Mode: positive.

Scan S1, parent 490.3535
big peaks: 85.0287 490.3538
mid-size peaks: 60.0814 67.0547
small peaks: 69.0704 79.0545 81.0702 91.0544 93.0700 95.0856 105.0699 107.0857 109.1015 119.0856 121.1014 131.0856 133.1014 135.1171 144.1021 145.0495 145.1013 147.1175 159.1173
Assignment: Composition C29H48NO5+; not identified further. Likely class: Fatty Acyls. RT 5.1 min.
Fragment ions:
490.3538: C29H48NO5+ precursor
145.0495: C6H9O4+
144.1021: C7H14NO2+
119.0856: C9H11+
107.0857: C8H11+
105.0699: C8H9+
95.0856: C7H11+
93.0700: C7H9+
91.0544: C7H7+
85.0287: C4H5O2+
81.0702: C6H9+
79.0545: C6H7+
67.0547: C5H7+
60.0814: C3H10N+

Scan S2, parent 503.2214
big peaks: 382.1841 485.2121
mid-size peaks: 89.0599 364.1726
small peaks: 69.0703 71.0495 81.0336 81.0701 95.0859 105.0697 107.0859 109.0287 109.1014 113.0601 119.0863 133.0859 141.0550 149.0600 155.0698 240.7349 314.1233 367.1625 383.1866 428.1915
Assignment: Ion C20H36N2NaO11+; neutral C20H36N2O11, RDBE 4; structure open. RT 5.1 min.
Fragment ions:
485.2121: C20H34N2NaO10+
382.1841: C17H29NNaO7+
364.1726: C17H27NNaO6+
149.0600: C9H9O2+
141.0550: C7H9O3+
133.0859: C6H13O3+
107.0859: C8H11+
89.0599: C4H9O2+
81.0701: C6H9+
81.0336: C5H5O+

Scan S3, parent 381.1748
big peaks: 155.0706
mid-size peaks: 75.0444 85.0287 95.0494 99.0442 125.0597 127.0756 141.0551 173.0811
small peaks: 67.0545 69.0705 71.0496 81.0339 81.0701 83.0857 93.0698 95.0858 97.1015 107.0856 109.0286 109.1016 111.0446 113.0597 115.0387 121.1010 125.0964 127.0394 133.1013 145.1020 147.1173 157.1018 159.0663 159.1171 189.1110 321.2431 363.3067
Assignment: Composition C16H29O10+; not identified further. RT 5.2 min.
Chance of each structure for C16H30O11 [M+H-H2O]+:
COCC1OC(OC2C(COC)OC(O)C(OC)C2O)C(OC)C(O)C1O 0.30
COCC1OC(OC2C(COC)OC(O)C(O)C2OC)C(O)C(OC)C1O 0.12
other 0.58
Fragment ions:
173.0811: C8H13O4+
159.0663: C7H11O4+
157.1018: C12H13+
155.0706: C8H11O3+
141.0551: C7H9O3+
133.1013: C10H13+
127.0756: C7H11O2+
127.0394: C6H7O3+
125.0964: C8H13O+
125.0597: C7H9O2+
115.0387: C5H7O3+
113.0597: C6H9O2+
111.0446: C6H7O2+
109.1016: C8H13+
109.0286: C6H5O2+
99.0442: C5H7O2+
97.1015: C7H13+
95.0858: C7H11+
95.0494: C6H7O+
93.0698: C7H9+
85.0287: C4H5O2+
83.0857: C6H11+
81.0701: C6H9+
81.0339: C5H5O+
75.0444: C3H7O2+
71.0496: C4H7O+
67.0545: C5H7+

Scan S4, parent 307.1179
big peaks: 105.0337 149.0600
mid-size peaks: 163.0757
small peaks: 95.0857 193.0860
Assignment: Tentative composition C16H19O6+. RT 5.2 min.
Fragment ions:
163.0757: C10H11O2+
149.0600: C9H9O2+
105.0337: C7H5O+

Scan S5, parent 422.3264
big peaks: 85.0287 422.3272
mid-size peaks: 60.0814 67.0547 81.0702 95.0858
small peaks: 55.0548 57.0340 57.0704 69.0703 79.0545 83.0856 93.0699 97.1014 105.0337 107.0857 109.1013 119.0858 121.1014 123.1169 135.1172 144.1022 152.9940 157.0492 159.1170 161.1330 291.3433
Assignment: Composition C25H44NO4+; not identified further. Likely class: Fatty Acyls. RT 5.3 min.
Fragment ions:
422.3272: C25H44NO4+ precursor
159.1170: C12H15+
144.1022: C7H14NO2+
123.1169: C9H15+
121.1014: C9H13+
109.1013: C8H13+
107.0857: C8H11+
95.0858: C7H11+
93.0699: C7H9+
85.0287: C4H5O2+
81.0702: C6H9+
69.0703: C5H9+
67.0547: C5H7+
60.0814: C3H10N+

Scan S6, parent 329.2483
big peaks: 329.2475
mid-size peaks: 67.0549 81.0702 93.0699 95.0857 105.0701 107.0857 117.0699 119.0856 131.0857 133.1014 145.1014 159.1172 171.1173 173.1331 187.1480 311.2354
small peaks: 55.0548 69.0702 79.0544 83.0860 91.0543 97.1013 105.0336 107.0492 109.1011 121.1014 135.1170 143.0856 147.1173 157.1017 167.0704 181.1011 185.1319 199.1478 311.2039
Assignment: Composition C22H33O2+; not identified further. RT 5.3 min.
Fragment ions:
329.2475: C22H33O2+ precursor
199.1478: C15H19+
187.1480: C14H19+
185.1319: C14H17+
173.1331: C13H17+
171.1173: C13H15+
159.1172: C12H15+
157.1017: C12H13+
147.1173: C11H15+
145.1014: C11H13+
143.0856: C11H11+
135.1170: C10H15+
133.1014: C10H13+
131.0857: C10H11+
121.1014: C9H13+
119.0856: C9H11+
117.0699: C9H9+
109.1011: C8H13+
107.0857: C8H11+
107.0492: C7H7O+
105.0701: C8H9+
105.0336: C7H5O+
97.1013: C7H13+
95.0857: C7H11+
93.0699: C7H9+
91.0543: C7H7+
83.0860: C6H11+
81.0702: C6H9+
79.0544: C6H7+
69.0702: C5H9+
67.0549: C5H7+
55.0548: C4H7+

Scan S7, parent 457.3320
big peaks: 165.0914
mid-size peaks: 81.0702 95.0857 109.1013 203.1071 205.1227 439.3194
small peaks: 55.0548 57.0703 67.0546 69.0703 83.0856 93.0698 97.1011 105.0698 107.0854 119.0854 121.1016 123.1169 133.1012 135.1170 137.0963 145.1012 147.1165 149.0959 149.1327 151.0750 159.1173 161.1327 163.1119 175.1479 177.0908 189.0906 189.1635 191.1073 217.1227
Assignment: Composition C29H45O4+; not identified further. Likely class: Prenol lipids. RT 5.3 min.
Fragment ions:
217.1227: C14H17O2+
205.1227: C13H17O2+
203.1071: C13H15O2+
191.1073: C12H15O2+
177.0908: C11H13O2+
165.0914: C10H13O2+
151.0750: C9H11O2+
149.1327: C11H17+
149.0959: C10H13O+
147.1165: C11H15+
137.0963: C9H13O+
135.1170: C10H15+
133.1012: C10H13+
123.1169: C9H15+
121.1016: C9H13+
119.0854: C9H11+
109.1013: C8H13+
107.0854: C8H11+
105.0698: C8H9+
97.1011: C7H13+
95.0857: C7H11+
93.0698: C7H9+
83.0856: C6H11+
81.0702: C6H9+
69.0703: C5H9+

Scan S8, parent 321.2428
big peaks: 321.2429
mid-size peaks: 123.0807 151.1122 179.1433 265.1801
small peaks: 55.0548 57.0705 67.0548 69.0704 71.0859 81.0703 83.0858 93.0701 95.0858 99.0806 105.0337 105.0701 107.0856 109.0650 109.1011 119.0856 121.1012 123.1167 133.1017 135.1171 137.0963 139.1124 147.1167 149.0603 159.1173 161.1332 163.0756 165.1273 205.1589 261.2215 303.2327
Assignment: Composition C20H33O3+; not identified further. RT 5.3 min.
Fragment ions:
321.2429: C20H33O3+ precursor
303.2327: C20H31O2+
265.1801: C16H25O3+
261.2215: C18H29O+
205.1589: C14H21O+
179.1433: C12H19O+
165.1273: C11H17O+
163.0756: C10H11O2+
161.1332: C12H17+
151.1122: C10H15O+
149.0603: C9H9O2+
147.1167: C11H15+
135.1171: C10H15+
133.1017: C10H13+
123.0807: C8H11O+
121.1012: C9H13+
119.0856: C9H11+
109.1011: C8H13+
109.0650: C7H9O+
107.0856: C8H11+
105.0701: C8H9+
105.0337: C7H5O+
99.0806: C6H11O+
95.0858: C7H11+
93.0701: C7H9+
83.0858: C6H11+
81.0703: C6H9+
71.0859: C5H11+
69.0704: C5H9+
67.0548: C5H7+
57.0705: C4H9+
55.0548: C4H7+

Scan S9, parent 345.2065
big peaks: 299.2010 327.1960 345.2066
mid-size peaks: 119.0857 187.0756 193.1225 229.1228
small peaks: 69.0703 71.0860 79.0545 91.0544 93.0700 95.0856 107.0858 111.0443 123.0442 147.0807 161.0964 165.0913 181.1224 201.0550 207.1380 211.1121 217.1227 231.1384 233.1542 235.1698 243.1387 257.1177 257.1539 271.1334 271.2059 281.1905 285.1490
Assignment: C21H28O4, seen as [M+H]+. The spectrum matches 11-Nor-9-carboxy-.DELTA.9-THC, CCCCCc1cc(O)c2c(c1)OC(C)(C)C1CCC(C(=O)O)=CC21 (MSI level 2). Belongs to Organoheterocyclic compounds > Benzopyrans. RT 5.4 min.
Fragment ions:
345.2066: C21H29O4+ precursor
327.1960: C21H27O3+
299.2010: C20H27O2+
257.1539: C17H21O2+
257.1177: C16H17O3+
231.1384: C15H19O2+
229.1228: C15H17O2+
217.1227: C14H17O2+
193.1225: C12H17O2+
187.0756: C12H11O2+
165.0913: C10H13O2+
161.0964: C11H13O+
147.0807: C10H11O+
123.0442: C7H7O2+
119.0857: C9H11+
95.0856: C7H11+
69.0703: C5H9+

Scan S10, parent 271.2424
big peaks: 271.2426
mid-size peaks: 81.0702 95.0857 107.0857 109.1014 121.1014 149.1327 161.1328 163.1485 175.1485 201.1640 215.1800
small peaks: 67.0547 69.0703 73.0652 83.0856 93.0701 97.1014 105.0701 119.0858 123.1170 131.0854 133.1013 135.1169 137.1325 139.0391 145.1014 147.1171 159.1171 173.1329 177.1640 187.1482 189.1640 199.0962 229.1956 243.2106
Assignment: Composition C20H31+; not identified further. RT 5.4 min.
Fragment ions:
271.2426: C20H31+ precursor
243.2106: C18H27+
229.1956: C17H25+
215.1800: C16H23+
201.1640: C15H21+
189.1640: C14H21+
187.1482: C14H19+
177.1640: C13H21+
175.1485: C13H19+
173.1329: C13H17+
163.1485: C12H19+
161.1328: C12H17+
159.1171: C12H15+
149.1327: C11H17+
147.1171: C11H15+
145.1014: C11H13+
137.1325: C10H17+
135.1169: C10H15+
133.1013: C10H13+
131.0854: C10H11+
123.1170: C9H15+
121.1014: C9H13+
119.0858: C9H11+
109.1014: C8H13+
107.0857: C8H11+
105.0701: C8H9+
97.1014: C7H13+
95.0857: C7H11+
93.0701: C7H9+
83.0856: C6H11+
81.0702: C6H9+
69.0703: C5H9+
67.0547: C5H7+

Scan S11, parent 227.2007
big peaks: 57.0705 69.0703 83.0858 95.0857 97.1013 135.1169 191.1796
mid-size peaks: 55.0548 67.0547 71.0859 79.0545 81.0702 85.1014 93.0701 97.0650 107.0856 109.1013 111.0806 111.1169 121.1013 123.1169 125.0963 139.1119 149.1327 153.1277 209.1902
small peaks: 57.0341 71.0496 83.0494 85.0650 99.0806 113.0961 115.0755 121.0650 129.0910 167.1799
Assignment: Composition C14H27O2+; not identified further. RT 5.8 min.
Fragment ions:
209.1902: C14H25O+
191.1796: C14H23+
167.1799: C12H23+
153.1277: C10H17O+
149.1327: C11H17+
139.1119: C9H15O+
129.0910: C7H13O2+
125.0963: C8H13O+
123.1169: C9H15+
121.1013: C9H13+
115.0755: C6H11O2+
113.0961: C7H13O+
111.1169: C8H15+
111.0806: C7H11O+
109.1013: C8H13+
107.0856: C8H11+
99.0806: C6H11O+
97.1013: C7H13+
97.0650: C6H9O+
95.0857: C7H11+
93.0701: C7H9+
85.1014: C6H13+
85.0650: C5H9O+
83.0858: C6H11+
83.0494: C5H7O+
81.0702: C6H9+
79.0545: C6H7+
71.0859: C5H11+
71.0496: C4H7O+
69.0703: C5H9+
67.0547: C5H7+
57.0705: C4H9+
57.0341: C3H5O+
55.0548: C4H7+

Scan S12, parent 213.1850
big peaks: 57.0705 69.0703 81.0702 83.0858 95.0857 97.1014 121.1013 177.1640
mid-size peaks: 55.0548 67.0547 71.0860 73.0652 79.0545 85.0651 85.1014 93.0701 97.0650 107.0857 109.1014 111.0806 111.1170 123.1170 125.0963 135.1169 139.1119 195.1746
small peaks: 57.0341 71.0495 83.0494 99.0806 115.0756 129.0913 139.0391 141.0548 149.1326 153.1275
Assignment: Composition C13H25O2+; not identified further. RT 5.8 min.
Chance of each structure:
13-Hydroxytridecanoic acid, O=C(O)CCCCCCCCCCCCO as [M+H-H2O]+ 0.04
delta-Tridecalactone, CCCCCCCCC1CCCC(=O)O1 as [M+H]+ 0.04
8-hydroxytridecanoic acid, CCCCCC(O)CCCCCCC(=O)O as [M+H-H2O]+ 0.03
other 0.89
Fragment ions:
195.1746: C13H23O+
177.1640: C13H21+
153.1275: C10H17O+
149.1326: C11H17+
139.1119: C9H15O+
135.1169: C10H15+
129.0913: C7H13O2+
125.0963: C8H13O+
123.1170: C9H15+
115.0756: C6H11O2+
111.1170: C8H15+
111.0806: C7H11O+
109.1014: C8H13+
107.0857: C8H11+
99.0806: C6H11O+
97.1014: C7H13+
97.0650: C6H9O+
95.0857: C7H11+
93.0701: C7H9+
85.1014: C6H13+
85.0651: C5H9O+
83.0858: C6H11+
83.0494: C5H7O+
81.0702: C6H9+
79.0545: C6H7+
73.0652: C4H9O+
71.0860: C5H11+
71.0495: C4H7O+
69.0703: C5H9+
67.0547: C5H7+
57.0705: C4H9+
57.0341: C3H5O+
55.0548: C4H7+

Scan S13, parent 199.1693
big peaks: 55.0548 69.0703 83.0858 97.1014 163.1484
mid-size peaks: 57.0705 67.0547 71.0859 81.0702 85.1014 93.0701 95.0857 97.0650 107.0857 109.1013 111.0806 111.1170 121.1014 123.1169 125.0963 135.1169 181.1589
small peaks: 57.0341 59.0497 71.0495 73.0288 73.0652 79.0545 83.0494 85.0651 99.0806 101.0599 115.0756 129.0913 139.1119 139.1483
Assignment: Composition C12H23O2+; not identified further. RT 5.8 min.
Chance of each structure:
5-Dodecanolide, CCCCCCCC1CCCC(=O)O1 as [M+H]+ 0.30
3-hydroxylauric acid, CCCCCCCCCC(O)CC(=O)O as [M+H-H2O]+ 0.03
other 0.67
Fragment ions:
181.1589: C12H21O+
163.1484: C12H19+
139.1483: C10H19+
139.1119: C9H15O+
135.1169: C10H15+
125.0963: C8H13O+
123.1169: C9H15+
121.1014: C9H13+
115.0756: C6H11O2+
111.1170: C8H15+
111.0806: C7H11O+
109.1013: C8H13+
107.0857: C8H11+
99.0806: C6H11O+
97.1014: C7H13+
97.0650: C6H9O+
95.0857: C7H11+
93.0701: C7H9+
85.1014: C6H13+
85.0651: C5H9O+
83.0858: C6H11+
83.0494: C5H7O+
81.0702: C6H9+
79.0545: C6H7+
71.0859: C5H11+
71.0495: C4H7O+
69.0703: C5H9+
67.0547: C5H7+
59.0497: C3H7O+
57.0705: C4H9+
57.0341: C3H5O+
55.0548: C4H7+

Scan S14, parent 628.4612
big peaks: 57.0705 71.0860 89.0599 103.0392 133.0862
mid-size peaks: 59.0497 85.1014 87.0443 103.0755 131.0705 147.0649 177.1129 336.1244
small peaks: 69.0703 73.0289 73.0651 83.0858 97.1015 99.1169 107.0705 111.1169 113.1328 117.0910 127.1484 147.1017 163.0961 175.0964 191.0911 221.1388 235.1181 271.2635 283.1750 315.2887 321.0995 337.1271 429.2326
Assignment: Composition C31H66NO11+; not identified further. Likely class: Carboxylic acids and derivatives. RT 5.8 min.
Fragment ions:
235.1181: C10H19O6+
191.0911: C8H15O5+
177.1129: C8H17O4+
175.0964: C8H15O4+
163.0961: C7H15O4+
147.1017: C7H15O3+
147.0649: C6H11O4+
133.0862: C6H13O3+
131.0705: C6H11O3+
127.1484: C9H19+
117.0910: C6H13O2+
113.1328: C8H17+
111.1169: C8H15+
107.0705: C4H11O3+
103.0755: C5H11O2+
103.0392: C4H7O3+
99.1169: C7H15+
97.1015: C7H13+
89.0599: C4H9O2+
87.0443: C4H7O2+
85.1014: C6H13+
83.0858: C6H11+
73.0651: C4H9O+
71.0860: C5H11+
69.0703: C5H9+
59.0497: C3H7O+
57.0705: C4H9+

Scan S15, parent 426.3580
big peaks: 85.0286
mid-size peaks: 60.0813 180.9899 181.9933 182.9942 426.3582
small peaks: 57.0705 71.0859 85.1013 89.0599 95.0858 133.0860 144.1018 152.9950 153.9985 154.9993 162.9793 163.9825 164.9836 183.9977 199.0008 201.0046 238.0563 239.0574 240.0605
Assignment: Fragments are those of a acylcarnitine. Mass fits CAR 18:1, C25H47NO4, as [M+H]+. RT 6.0 min.
Fragment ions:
426.3582: C25H48NO4+ precursor
85.0286: C4H5O2+
60.0813: C3H10N+
57.0705: C4H9+

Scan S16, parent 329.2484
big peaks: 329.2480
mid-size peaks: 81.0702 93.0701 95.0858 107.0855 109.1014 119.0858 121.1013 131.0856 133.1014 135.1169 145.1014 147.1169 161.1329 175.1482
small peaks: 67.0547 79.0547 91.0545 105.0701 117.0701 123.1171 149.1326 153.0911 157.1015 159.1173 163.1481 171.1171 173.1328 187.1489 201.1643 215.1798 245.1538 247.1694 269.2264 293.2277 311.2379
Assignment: Composition C22H33O2+; not identified further. Likely class: Fatty Acyls. RT 6.3 min.
Fragment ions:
329.2480: C22H33O2+ precursor
311.2379: C22H31O+
293.2277: C22H29+
269.2264: C20H29+
247.1694: C16H23O2+
245.1538: C16H21O2+
215.1798: C16H23+
201.1643: C15H21+
187.1489: C14H19+
175.1482: C13H19+
173.1328: C13H17+
171.1171: C13H15+
163.1481: C12H19+
161.1329: C12H17+
159.1173: C12H15+
157.1015: C12H13+
153.0911: C9H13O2+
149.1326: C11H17+
147.1169: C11H15+
145.1014: C11H13+
135.1169: C10H15+
133.1014: C10H13+
131.0856: C10H11+
123.1171: C9H15+
121.1013: C9H13+
119.0858: C9H11+
117.0701: C9H9+
109.1014: C8H13+
107.0855: C8H11+
105.0701: C8H9+
95.0858: C7H11+
93.0701: C7H9+
91.0545: C7H7+
81.0702: C6H9+
79.0547: C6H7+
67.0547: C5H7+

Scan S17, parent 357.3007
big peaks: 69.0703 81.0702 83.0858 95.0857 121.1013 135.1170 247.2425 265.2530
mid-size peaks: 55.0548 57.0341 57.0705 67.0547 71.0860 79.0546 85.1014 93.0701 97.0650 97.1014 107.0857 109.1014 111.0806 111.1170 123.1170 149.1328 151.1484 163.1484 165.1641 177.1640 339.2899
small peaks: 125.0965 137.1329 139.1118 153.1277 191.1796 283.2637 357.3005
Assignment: C21H40O4, seen as [M+H]+: MG 18:1. Belongs to monoacylglycerol. RT 6.4 min.
Fragment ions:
357.3005: C21H41O4+ precursor
339.2899: C21H39O3+
265.2530: C18H33O+
247.2425: C18H31+
191.1796: C14H23+
177.1640: C13H21+
165.1641: C12H21+
163.1484: C12H19+
153.1277: C10H17O+
151.1484: C11H19+
149.1328: C11H17+
139.1118: C9H15O+
137.1329: C10H17+
135.1170: C10H15+
125.0965: C8H13O+
123.1170: C9H15+
121.1013: C9H13+
111.1170: C8H15+
111.0806: C7H11O+
109.1014: C8H13+
107.0857: C8H11+
97.1014: C7H13+
97.0650: C6H9O+
95.0857: C7H11+
93.0701: C7H9+
85.1014: C6H13+
83.0858: C6H11+
81.0702: C6H9+
79.0546: C6H7+
71.0860: C5H11+
69.0703: C5H9+
67.0547: C5H7+
57.0705: C4H9+
57.0341: C3H5O+
55.0548: C4H7+

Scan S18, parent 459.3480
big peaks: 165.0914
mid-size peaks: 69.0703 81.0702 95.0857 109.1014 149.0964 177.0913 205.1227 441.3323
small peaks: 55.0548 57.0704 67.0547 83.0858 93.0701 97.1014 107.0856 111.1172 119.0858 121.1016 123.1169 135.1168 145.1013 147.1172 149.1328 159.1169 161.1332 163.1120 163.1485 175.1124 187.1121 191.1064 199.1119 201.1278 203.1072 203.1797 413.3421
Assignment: Ion C29H47O4+, likely [M+H]+ of C29H46O4; structure open. Likely class: Prenol lipids. RT 6.4 min.
Chance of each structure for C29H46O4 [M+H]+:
CC(=CCCC(C)CCCC(C)CCCC1(C)CCc2c(C)c(O)c(C)c(C)c2O1)C(=O)O (in silico) 0.14
Cc1c(C)c2c(c(C=O)c1O)CCC(C)(C(=O)CCC(C)CCCC(C)CCCC(C)C)O2 0.10
other 0.76
Fragment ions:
413.3421: C28H45O2+
205.1227: C13H17O2+
203.1072: C13H15O2+
199.1119: C14H15O+
191.1064: C12H15O2+
177.0913: C11H13O2+
165.0914: C10H13O2+
163.1120: C11H15O+
149.1328: C11H17+
149.0964: C10H13O+
147.1172: C11H15+
135.1168: C10H15+
123.1169: C9H15+
121.1016: C9H13+
111.1172: C8H15+
109.1014: C8H13+
107.0856: C8H11+
97.1014: C7H13+
95.0857: C7H11+
93.0701: C7H9+
83.0858: C6H11+
81.0702: C6H9+
69.0703: C5H9+
67.0547: C5H7+
57.0704: C4H9+
55.0548: C4H7+

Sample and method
Source: Homo sapiens
Instrument: Q Exactive
Material: feces swab
Clinical group: Staphylococcus aureus device infection
Method: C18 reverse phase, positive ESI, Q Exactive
Extract: ethanol-water (9:1)
Treatment: bacteriophage therapy with antibiotics
Time: day 5
Project: Bacteriophage
